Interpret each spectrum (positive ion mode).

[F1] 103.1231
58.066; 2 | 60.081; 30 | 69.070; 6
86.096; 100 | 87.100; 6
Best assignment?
Ion formula C5H15N2+; adduct and structure open. Likely class: Organonitrogen compounds. tR 0.2 min.
Peak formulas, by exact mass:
- 60.081 C3H10N+ (C2H5N lost)
- 86.096 C5H12N+ (NH3 lost)

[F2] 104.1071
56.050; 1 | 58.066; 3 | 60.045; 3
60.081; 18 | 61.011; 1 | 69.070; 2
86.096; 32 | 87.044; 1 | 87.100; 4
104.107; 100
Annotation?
Ion formula C5H14NO+; adduct and structure open. tR 0.3 min.
Peak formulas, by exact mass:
- 58.066 C3H8N+ (C2H6O lost)
- 60.045 C2H6NO+ (C3H8 lost)
- 60.081 C3H10N+ (C2H4O lost)
- 69.070 C5H9+ (H2O + NH3 lost)
- 86.096 C5H12N+ (H2O lost)
- 104.107 C5H14NO+ precursor

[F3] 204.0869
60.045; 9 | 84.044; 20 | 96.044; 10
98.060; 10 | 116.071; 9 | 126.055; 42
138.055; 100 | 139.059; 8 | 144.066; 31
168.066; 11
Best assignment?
Ion formula C8H14NO5+; adduct and structure open. Likely class: Organooxygen compounds. tR 0.3 min.
Peak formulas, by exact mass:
- 60.045 C2H6NO+
- 84.044 C4H6NO+
- 96.044 C5H6NO+
- 98.060 C5H8NO+
- 116.071 C5H10NO2+ (C3H4O3 lost)
- 126.055 C6H8NO2+ (C2H6O3 lost)
- 138.055 C7H8NO2+ (CH6O3 lost)
- 144.066 C6H10NO3+ (C2H4O2 lost)
- 168.066 C8H10NO3+ (2 H2O lost)

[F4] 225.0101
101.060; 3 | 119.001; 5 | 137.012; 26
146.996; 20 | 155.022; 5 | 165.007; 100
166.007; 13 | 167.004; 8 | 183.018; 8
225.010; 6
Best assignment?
C7H10KN2O2S+; most likely C7H10N2O2S as [M+K]+. No structure assigned. Likely class: Benzene and substituted derivatives. tR 0.3 min.
Peak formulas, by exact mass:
- 119.001 C4H4KN2+
- 137.012 C4H6KN2O+ (C3H4OS lost)
- 146.996 C5H4KN2O+ (C2H6OS lost)
- 155.022 C4H8KN2O2+ (C3H2S lost)
- 165.007 C5H6KN2O2+ (C2H4S lost)
- 167.004 C5H8KN2S+ (C2H2O2 lost)
- 225.010 C7H10KN2O2S+ precursor
Structure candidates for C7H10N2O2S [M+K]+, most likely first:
- Mafenide, NCc1ccc(S(N)(=O)=O)cc1 0.33
- 5-ethyl-5-methyl-2-sulfanylidene-1,3-diazinane-4,6-dione, CCC1(C)C(=O)NC(=S)NC1=O 0.03
- not listed 0.64

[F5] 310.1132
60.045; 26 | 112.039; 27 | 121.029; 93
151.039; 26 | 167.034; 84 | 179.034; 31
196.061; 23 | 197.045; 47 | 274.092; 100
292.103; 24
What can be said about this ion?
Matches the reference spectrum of N-acetylneuraminate. Formula C11H19NO9, ion [M+H]+, structure CC(=O)NC1C(O)CC(O)(C(=O)O)OC1C(O)C(O)CO. Ambiguous: Aceneuramic acid (CC(=O)NC(C(O)CC(=O)C(=O)O)C(O)C(O)C(O)CO) fits too. Class: Organooxygen compounds. tR 0.3 min.
Peak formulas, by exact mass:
- 60.045 C2H6NO+
- 112.039 C5H6NO2+
- 121.029 C7H5O2+
- 151.039 C8H7O3+
- 167.034 C8H7O4+
- 179.034 C9H7O4+
- 196.061 C9H10NO4+
- 197.045 C9H9O5+
- 274.092 C11H16NO7+ (2 H2O lost)
- 292.103 C11H18NO8+ (H2O lost)

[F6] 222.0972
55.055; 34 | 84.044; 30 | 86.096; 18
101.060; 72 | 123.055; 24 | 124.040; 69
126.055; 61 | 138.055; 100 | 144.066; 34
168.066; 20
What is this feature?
C8H16NO6+; most likely C8H15NO6 as [M+H]+. No structure assigned. tR 0.3 min.
Peak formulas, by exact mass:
- 55.055 C4H7+
- 84.044 C4H6NO+
- 86.096 C5H12N+
- 101.060 C5H9O2+
- 124.040 C6H6NO2+ (C2H10O4 lost)
- 126.055 C6H8NO2+ (C2H8O4 lost)
- 138.055 C7H8NO2+ (CH8O4 lost)
- 144.066 C6H10NO3+ (C2H6O3 lost)
- 168.066 C8H10NO3+ (3 H2O lost)

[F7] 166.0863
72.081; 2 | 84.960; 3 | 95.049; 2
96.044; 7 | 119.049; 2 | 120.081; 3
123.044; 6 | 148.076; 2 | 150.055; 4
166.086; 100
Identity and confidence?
Ion formula C9H12NO2+; adduct and structure open. tR 0.3 min.
Peak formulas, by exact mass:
- 95.049 C6H7O+ (C3H5NO lost)
- 96.044 C5H6NO+ (C4H6O lost)
- 119.049 C8H7O+ (CH5NO lost)
- 120.081 C8H10N+ (CH2O2 lost)
- 123.044 C7H7O2+ (C2H5N lost)
- 148.076 C9H10NO+ (H2O lost)
- 150.055 C8H8NO2+ (CH4 lost)
- 166.086 C9H12NO2+ precursor

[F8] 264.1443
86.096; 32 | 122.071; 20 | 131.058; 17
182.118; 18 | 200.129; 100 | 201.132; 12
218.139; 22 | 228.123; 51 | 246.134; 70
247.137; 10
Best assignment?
C11H22NO6+; most likely C11H21NO6 as [M+H]+. No structure assigned. Likely class: Carboxylic acids and derivatives. tR 0.4 min.
Peak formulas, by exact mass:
- 86.096 C5H12N+
- 182.118 C10H16NO2+ (CH6O4 lost)
- 200.129 C10H18NO3+ (CH2O2 + H2O lost)
- 218.139 C10H20NO4+ (CH2O2 lost)
- 228.123 C11H18NO4+ (2 H2O lost)
- 246.134 C11H20NO5+ (H2O lost)
Structure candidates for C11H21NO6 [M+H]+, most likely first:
- CC(C)CC(NCC(=O)C(O)C(O)CO)C(=O)O 0.19
- CC(C)CC(NCC1(O)OCC(O)C1O)C(=O)O (in silico) 0.06
- not listed 0.75

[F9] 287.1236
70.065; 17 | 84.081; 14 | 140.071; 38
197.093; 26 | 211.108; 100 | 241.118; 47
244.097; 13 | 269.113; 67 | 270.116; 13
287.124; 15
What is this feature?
C12H19N2O6+; most likely C12H18N2O6 as [M+H]+. No structure assigned. tR 0.4 min.
Peak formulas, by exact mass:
- 70.065 C4H8N+
- 84.081 C5H10N+
- 140.071 C7H10NO2+
- 197.093 C9H13N2O3+ (C3H6O3 lost)
- 211.108 C10H15N2O3+ (C2H4O3 lost)
- 241.118 C11H17N2O4+ (CH2O2 lost)
- 269.113 C12H17N2O5+ (H2O lost)
- 287.124 C12H19N2O6+ precursor

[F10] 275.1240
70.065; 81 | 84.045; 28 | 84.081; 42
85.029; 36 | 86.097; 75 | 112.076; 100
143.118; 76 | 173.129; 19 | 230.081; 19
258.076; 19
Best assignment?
C11H19N2O6+; most likely C11H18N2O6 as [M+H]+. No structure assigned. Likely class: Carboxylic acids and derivatives. tR 0.5 min.
Peak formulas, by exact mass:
- 70.065 C4H8N+
- 84.045 C4H6NO+
- 84.081 C5H10N+
- 85.029 C4H5O2+
- 86.097 C5H12N+
- 112.076 C6H10NO+
- 143.118 C7H15N2O+
- 173.129 C8H17N2O2+

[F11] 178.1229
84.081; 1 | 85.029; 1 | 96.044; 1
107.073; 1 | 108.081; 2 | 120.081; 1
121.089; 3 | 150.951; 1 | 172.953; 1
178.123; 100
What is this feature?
C11H16NO+; most likely C11H15NO as [M+H]+. No structure assigned. tR 0.5 min.
Peak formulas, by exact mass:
- 84.081 C5H10N+ (C6H6O lost)
- 96.044 C5H6NO+ (C6H10 lost)
- 107.073 C7H9N+•
- 108.081 C7H10N+ (C4H6O lost)
- 120.081 C8H10N+ (C3H6O lost)
- 121.089 C8H11N+•
- 178.123 C11H16NO+ precursor
Structure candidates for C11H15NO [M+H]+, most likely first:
- 1-(3-ethyl-6,7-dihydro-5H-pyrrolizin-1-yl)ethanone, CCc1cc(C(C)=O)c2n1CCC2 0.13
- CC(=O)c1c(C)c(C)n2c1CCC2 0.10
- not listed 0.77

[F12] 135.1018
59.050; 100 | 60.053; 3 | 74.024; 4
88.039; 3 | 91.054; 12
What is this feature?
C6H15O3+; most likely C6H14O3 as [M+H]+. No structure assigned. tR 0.6 min.
Peak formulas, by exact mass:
- 59.050 C3H7O+ (C3H8O2 lost)

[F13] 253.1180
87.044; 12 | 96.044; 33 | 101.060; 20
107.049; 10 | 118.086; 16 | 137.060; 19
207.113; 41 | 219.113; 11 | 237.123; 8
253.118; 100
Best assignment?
C12H17N2O4+; most likely C12H16N2O4 as [M+H]+. No structure assigned. tR 0.6 min.
Peak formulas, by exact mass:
- 87.044 C4H7O2+
- 96.044 C5H6NO+
- 101.060 C5H9O2+
- 107.049 C7H7O+
- 118.086 C5H12NO2+
- 137.060 C8H9O2+
- 207.113 C11H15N2O2+ (CH2O2 lost)
- 253.118 C12H17N2O4+ precursor

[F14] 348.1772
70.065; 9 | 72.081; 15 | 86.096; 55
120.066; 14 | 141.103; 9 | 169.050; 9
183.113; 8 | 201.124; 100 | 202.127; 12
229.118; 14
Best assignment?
C14H26N3O7+; most likely C14H25N3O7 as [M+H]+. No structure assigned. tR 0.6 min.
Peak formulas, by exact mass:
- 70.065 C4H8N+
- 72.081 C4H10N+
- 86.096 C5H12N+
- 120.066 C4H10NO3+
- 141.103 C7H13N2O+
- 169.050 C8H9O4+
- 183.113 C9H15N2O2+
- 201.124 C9H17N2O3+
- 229.118 C10H17N2O4+

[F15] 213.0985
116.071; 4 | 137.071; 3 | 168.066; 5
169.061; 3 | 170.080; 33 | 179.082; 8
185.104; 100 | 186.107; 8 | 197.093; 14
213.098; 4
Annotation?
C8H13N4O3+; most likely C8H12N4O3 as [M+H]+. No structure assigned. tR 0.7 min.
Peak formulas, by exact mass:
- 116.071 C5H10NO2+ (C3H3N3O lost)
- 170.080 C6H10N4O2+•
- 185.104 C7H13N4O2+ (CO lost)
- 213.098 C8H13N4O3+ precursor
Structure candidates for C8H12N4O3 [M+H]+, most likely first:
- CN(C=O)c1c(N)n(C)c(=O)n(C)c1=O 0.48
- not listed 0.52

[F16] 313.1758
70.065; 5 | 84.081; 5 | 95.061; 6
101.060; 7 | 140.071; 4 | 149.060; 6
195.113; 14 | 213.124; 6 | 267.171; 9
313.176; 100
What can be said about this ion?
C15H25N2O5+; most likely C15H24N2O5 as [M+H]+. No structure assigned. tR 0.7 min.
Peak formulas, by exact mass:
- 70.065 C4H8N+
- 84.081 C5H10N+
- 95.061 C5H7N2+
- 101.060 C5H9O2+
- 140.071 C7H10NO2+
- 149.060 C9H9O2+
- 195.113 C10H15N2O2+
- 213.124 C10H17N2O3+
- 267.171 C14H23N2O3+ (CH2O2 lost)
- 313.176 C15H25N2O5+ precursor

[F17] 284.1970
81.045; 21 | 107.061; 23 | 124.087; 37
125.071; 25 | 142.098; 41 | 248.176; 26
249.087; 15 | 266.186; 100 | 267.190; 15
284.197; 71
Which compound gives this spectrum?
C14H26N3O3+; most likely C14H25N3O3 as [M+H]+. No structure assigned. tR 0.8 min.
Peak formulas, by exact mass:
- 81.045 C4H5N2+
- 107.061 C6H7N2+
- 124.087 C6H10N3+
- 125.071 C6H9N2O+
- 142.098 C6H12N3O+
- 248.176 C14H22N3O+ (2 H2O lost)
- 266.186 C14H24N3O2+ (H2O lost)
- 284.197 C14H26N3O3+ precursor
Structure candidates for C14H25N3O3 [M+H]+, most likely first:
- CCCCCC(O)CC(=O)NC(CO)Cc1cnc[nH]1 (in silico) 0.07
- CCC(O)CCCCC(=O)NC(CO)Cc1cnc[nH]1 (in silico) 0.03
- O=C(CCCCCCCO)NC(CO)Cc1cnc[nH]1 (in silico) 0.03
- not listed 0.87

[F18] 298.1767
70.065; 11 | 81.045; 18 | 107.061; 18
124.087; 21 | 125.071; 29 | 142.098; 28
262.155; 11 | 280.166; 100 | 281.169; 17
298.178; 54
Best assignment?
C14H24N3O4+; most likely C14H23N3O4 as [M+H]+. No structure assigned. Likely class: Fatty Acyls. tR 0.8 min.
Peak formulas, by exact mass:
- 70.065 C4H8N+
- 81.045 C4H5N2+
- 107.061 C6H7N2+
- 124.087 C6H10N3+
- 125.071 C6H9N2O+
- 142.098 C6H12N3O+
- 262.155 C14H20N3O2+ (2 H2O lost)
- 280.166 C14H22N3O3+ (H2O lost)
- 298.178 C14H24N3O4+ precursor
Structure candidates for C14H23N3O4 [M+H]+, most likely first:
- O=C(O)CCCCCCC(=O)NC(CO)Cc1cnc[nH]1 (in silico) 0.20
- not listed 0.80

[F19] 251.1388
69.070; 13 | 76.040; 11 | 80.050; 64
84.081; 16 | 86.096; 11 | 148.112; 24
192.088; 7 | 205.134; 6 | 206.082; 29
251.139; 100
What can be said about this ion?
Ion formula C13H19N2O3+; adduct and structure open. tR 0.8 min.
Peak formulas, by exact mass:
- 69.070 C5H9+
- 76.040 C2H6NO2+
- 80.050 C5H6N+
- 84.081 C5H10N+
- 86.096 C5H12N+
- 148.112 C10H14N+
- 205.134 C12H17N2O+ (CH2O2 lost)
- 206.082 C11H12NO3+ (C2H7N lost)
- 251.139 C13H19N2O3+ precursor

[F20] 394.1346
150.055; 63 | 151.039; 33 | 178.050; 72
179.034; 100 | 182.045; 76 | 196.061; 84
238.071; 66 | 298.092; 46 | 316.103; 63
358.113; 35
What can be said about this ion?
Ion formula C15H24NO11+; adduct and structure open. tR 0.9 min.
Peak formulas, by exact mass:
- 150.055 C8H8NO2+
- 151.039 C8H7O3+
- 178.050 C9H8NO3+
- 179.034 C9H7O4+
- 182.045 C8H8NO4+
- 196.061 C9H10NO4+
- 298.092 C13H16NO7+ (C2H8O4 lost)
- 316.103 C13H18NO8+ (C2H6O3 lost)
- 358.113 C15H20NO9+ (2 H2O lost)

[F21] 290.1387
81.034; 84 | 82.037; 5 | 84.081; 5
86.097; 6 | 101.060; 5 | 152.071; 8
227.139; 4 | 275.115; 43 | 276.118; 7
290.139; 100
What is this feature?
Ion formula probably C16H20NO4+. tR 0.9 min.
Peak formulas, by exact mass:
- 81.034 C5H5O+
- 84.081 C5H10N+
- 86.097 C5H12N+
- 101.060 C5H9O2+
- 152.071 C8H10NO2+
- 275.115 C15H17NO4+•
- 290.139 C16H20NO4+ precursor

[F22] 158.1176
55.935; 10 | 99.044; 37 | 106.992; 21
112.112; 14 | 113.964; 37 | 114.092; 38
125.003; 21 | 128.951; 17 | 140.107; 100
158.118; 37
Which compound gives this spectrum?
Ion formula C8H16NO2+; adduct and structure open. tR 1.0 min.
Peak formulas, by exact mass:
- 99.044 C5H7O2+ (C3H9N lost)
- 112.112 C7H14N+ (CH2O2 lost)
- 114.092 C6H12NO+ (C2H4O lost)
- 140.107 C8H14NO+ (H2O lost)
- 158.118 C8H16NO2+ precursor

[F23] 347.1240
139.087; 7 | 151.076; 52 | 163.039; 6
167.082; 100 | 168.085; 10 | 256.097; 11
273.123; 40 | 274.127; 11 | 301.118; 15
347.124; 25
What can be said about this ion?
C17H19N2O6+; most likely C17H18N2O6 as [M+H]+. No structure assigned. tR 1.1 min.
Peak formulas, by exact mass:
- 139.087 C7H11N2O+
- 151.076 C9H11O2+
- 163.039 C9H7O3+
- 167.082 C8H11N2O2+
- 256.097 C15H14NO3+ (C2H5NO3 lost)
- 273.123 C15H17N2O3+ (C2H2O3 lost)
- 301.118 C16H17N2O4+ (CH2O2 lost)
- 347.124 C17H19N2O6+ precursor

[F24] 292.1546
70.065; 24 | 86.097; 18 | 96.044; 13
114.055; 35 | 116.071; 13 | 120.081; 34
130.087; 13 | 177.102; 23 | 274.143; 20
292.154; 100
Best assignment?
Ion formula probably C16H22NO4+. tR 1.1 min.
Peak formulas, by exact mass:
- 70.065 C4H8N+
- 86.097 C5H12N+
- 96.044 C5H6NO+
- 114.055 C5H8NO2+
- 116.071 C5H10NO2+
- 120.081 C8H10N+
- 130.087 C6H12NO2+
- 274.143 C16H20NO3+ (H2O lost)
- 292.154 C16H22NO4+ precursor

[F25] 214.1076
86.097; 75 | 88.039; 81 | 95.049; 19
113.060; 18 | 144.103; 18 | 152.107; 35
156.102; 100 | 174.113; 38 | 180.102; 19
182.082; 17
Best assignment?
Ion formula C10H16NO4+; adduct and structure open. tR 1.1 min.
Peak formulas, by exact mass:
- 86.097 C5H12N+
- 88.039 C3H6NO2+
- 95.049 C6H7O+
- 113.060 C6H9O2+
- 144.103 C7H14NO2+ (C3H2O2 lost)
- 152.107 C9H14NO+ (CH2O3 lost)
- 156.102 C8H14NO2+ (C2H2O2 lost)
- 182.082 C9H12NO3+ (CH4O lost)

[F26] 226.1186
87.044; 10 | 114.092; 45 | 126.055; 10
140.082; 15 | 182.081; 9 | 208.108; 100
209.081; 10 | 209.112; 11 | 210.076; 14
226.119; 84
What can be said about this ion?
C10H16N3O3+; most likely C10H15N3O3 as [M+H]+. No structure assigned. tR 1.1 min.
Peak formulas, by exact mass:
- 87.044 C4H7O2+
- 114.092 C6H12NO+
- 126.055 C6H8NO2+
- 140.082 C6H10N3O+ (C4H6O2 lost)
- 182.081 C9H12NO3+ (CH4N2 lost)
- 208.108 C10H14N3O2+ (H2O lost)
- 226.119 C10H16N3O3+ precursor

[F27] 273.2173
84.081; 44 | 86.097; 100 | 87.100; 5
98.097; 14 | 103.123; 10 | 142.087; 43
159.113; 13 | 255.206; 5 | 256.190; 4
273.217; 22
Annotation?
C14H29N2O3+; most likely C14H28N2O3 as [M+H]+. No structure assigned. tR 1.2 min.
Peak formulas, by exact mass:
- 84.081 C5H10N+
- 86.097 C5H12N+
- 98.097 C6H12N+
- 103.123 C5H15N2+
- 142.087 C7H12NO2+
- 159.113 C7H15N2O2+
- 255.206 C14H27N2O2+ (H2O lost)
- 273.217 C14H29N2O3+ precursor

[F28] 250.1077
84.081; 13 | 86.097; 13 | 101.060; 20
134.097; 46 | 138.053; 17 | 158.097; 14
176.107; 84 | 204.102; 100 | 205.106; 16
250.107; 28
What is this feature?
Ion formula C13H16NO4+; adduct and structure open. tR 1.2 min.
Peak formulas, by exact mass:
- 84.081 C5H10N+
- 86.097 C5H12N+
- 101.060 C5H9O2+
- 134.097 C9H12N+
- 158.097 C11H12N+ (C2H4O4 lost)
- 176.107 C11H14NO+ (C2H2O3 lost)
- 204.102 C12H14NO2+ (CH2O2 lost)
- 250.107 C13H16NO4+ precursor

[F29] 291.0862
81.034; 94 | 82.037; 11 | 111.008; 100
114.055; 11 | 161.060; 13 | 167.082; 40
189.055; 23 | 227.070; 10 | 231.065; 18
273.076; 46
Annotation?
Ion formula C15H15O6+; adduct and structure open. tR 1.2 min.
Peak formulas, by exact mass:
- 81.034 C5H5O+
- 111.008 C5H3O3+
- 161.060 C10H9O2+
- 189.055 C11H9O3+
- 227.070 C14H11O3+ (CH2O2 + H2O lost)
- 231.065 C13H11O4+ (C2H4O2 lost)
- 273.076 C15H13O5+ (H2O lost)

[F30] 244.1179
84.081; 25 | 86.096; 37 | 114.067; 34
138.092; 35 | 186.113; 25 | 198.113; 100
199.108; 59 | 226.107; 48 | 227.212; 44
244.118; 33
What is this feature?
C11H18NO5+; most likely C11H17NO5 as [M+H]+. No structure assigned. tR 1.2 min.
Peak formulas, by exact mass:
- 84.081 C5H10N+
- 86.096 C5H12N+
- 138.092 C8H12NO+
- 186.113 C9H16NO3+ (C2H2O2 lost)
- 198.113 C10H16NO3+ (CH2O2 lost)
- 226.107 C11H16NO4+ (H2O lost)
- 244.118 C11H18NO5+ precursor
Structure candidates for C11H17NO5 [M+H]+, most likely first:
- CC(C)C(NC(=O)CC=CCC(=O)O)C(=O)O (in silico) 0.19
- not listed 0.81

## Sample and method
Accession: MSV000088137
